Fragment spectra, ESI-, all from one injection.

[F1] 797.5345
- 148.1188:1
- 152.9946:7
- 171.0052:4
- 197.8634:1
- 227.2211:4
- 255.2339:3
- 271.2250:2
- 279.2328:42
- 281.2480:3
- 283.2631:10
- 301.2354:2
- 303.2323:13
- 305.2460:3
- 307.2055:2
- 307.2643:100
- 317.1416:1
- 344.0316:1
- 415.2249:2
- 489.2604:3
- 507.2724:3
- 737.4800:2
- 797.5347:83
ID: Level 3: PG 18:2_20:2 | C44H79O10P | [M-H]-. Chain lengths come from the fragments; sn-positions and double-bond positions are open. Retention time: 489 s. CE 25.
Peaks: m/z 279.2328 C18H31O2- | m/z 283.2631 C18H35O2- | m/z 303.2323 C20H31O2- | m/z 307.2643 C20H35O2- | m/z 797.5347 C44H78O10P- precursor

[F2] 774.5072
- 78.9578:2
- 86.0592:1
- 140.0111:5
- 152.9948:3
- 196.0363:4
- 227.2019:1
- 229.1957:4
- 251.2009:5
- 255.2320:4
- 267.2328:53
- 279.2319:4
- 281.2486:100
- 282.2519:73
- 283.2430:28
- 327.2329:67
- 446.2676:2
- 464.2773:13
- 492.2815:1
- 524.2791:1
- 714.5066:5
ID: C44H73NO8P-; most likely C44H74NO8P as [M-H]-. No structure assigned. Retention time: 490 s. CE 25.
Peaks: m/z 140.0111 C2H7NO4P- | m/z 229.1957 C17H25- | m/z 251.2009 C16H27O2- | m/z 267.2328 C17H31O2- | m/z 281.2486 C18H33O2- | m/z 283.2430 C21H31- | m/z 327.2329 C22H31O2- | m/z 464.2773 C22H43NO7P-

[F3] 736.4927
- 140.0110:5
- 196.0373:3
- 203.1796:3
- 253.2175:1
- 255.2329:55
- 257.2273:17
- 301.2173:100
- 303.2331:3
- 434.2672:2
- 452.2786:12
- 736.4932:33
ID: Fragments are those of a phosphatidylethanolamine. Mass fits PE 16:0_20:5, C41H72NO8P, as [M-H]-. Retention time: 490 s. CE 25.
Peaks: m/z 140.0110 C2H7NO4P- | m/z 255.2329 C16H31O2- | m/z 257.2273 C19H29- | m/z 301.2173 C20H29O2- | m/z 452.2786 C21H43NO7P- | m/z 736.4932 C41H71NO8P- precursor

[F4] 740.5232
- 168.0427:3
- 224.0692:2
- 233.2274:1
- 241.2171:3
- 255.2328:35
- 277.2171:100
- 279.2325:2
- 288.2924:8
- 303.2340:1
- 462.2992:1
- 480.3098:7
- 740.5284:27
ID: Ion formula C41H75NO8P-; adduct and structure open. Class: Glycerophospholipids. Retention time: 490 s. CE 25.
Peaks: m/z 255.2328 C16H31O2- | m/z 277.2171 C18H29O2- | m/z 480.3098 C23H47NO7P- | m/z 740.5284 C41H75NO8P- precursor

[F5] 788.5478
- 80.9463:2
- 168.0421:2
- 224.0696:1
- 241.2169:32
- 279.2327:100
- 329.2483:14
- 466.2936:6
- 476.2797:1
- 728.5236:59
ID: Fragments are those of a phosphatidylcholine. Mass fits PC 15:0_18:2, C41H78NO8P, as [M+HCOO]-. Retention time: 492 s. CE 25.
Peaks: m/z 241.2169 C15H29O2- | m/z 279.2327 C18H31O2- | m/z 329.2483 C22H33O2- | m/z 466.2936 C22H45NO7P- | m/z 728.5236 C40H75NO8P- (C2H4O2 lost)

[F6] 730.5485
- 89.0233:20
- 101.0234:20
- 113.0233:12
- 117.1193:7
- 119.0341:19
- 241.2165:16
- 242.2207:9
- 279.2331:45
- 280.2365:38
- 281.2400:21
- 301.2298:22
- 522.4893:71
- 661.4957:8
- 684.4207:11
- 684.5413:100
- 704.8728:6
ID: Ion formula C40H76NO10-; adduct and structure open. Class: Sphingolipids. Retention time: 494 s. CE 25.
Peaks: m/z 101.0234 C4H5O3- | m/z 119.0341 C4H7O4- | m/z 241.2165 C15H29O2- | m/z 279.2331 C18H31O2- | m/z 522.4893 C33H64NO3- | m/z 684.5413 C39H74NO8- (CH2O2 lost)

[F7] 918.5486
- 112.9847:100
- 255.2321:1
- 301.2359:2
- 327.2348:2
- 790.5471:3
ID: Ion formula C48H82NNaO12P-; adduct and structure open. This ion alone may not settle the call. Retention time: 496 s. CE 25.
Peaks: m/z 112.9847 C2H2NaO4-

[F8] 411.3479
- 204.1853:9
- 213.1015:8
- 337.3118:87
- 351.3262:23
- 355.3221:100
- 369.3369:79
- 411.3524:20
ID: Ion formula C25H47O4-; adduct and structure open. Retention time: 497 s. CE 25.
Peaks: m/z 337.3118 C22H41O2- (C3H6O2 lost) | m/z 351.3262 C23H43O2- (C2H4O2 lost) | m/z 355.3221 C22H43O3- (C3H4O lost) | m/z 369.3369 C23H45O3- (C2H2O lost) | m/z 411.3524 C25H47O4- precursor

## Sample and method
MS platform: Thermo Q Exactive Plus Orbitrap
Method: negative mode, reversed phase C18
Run type: pooled QC
Sample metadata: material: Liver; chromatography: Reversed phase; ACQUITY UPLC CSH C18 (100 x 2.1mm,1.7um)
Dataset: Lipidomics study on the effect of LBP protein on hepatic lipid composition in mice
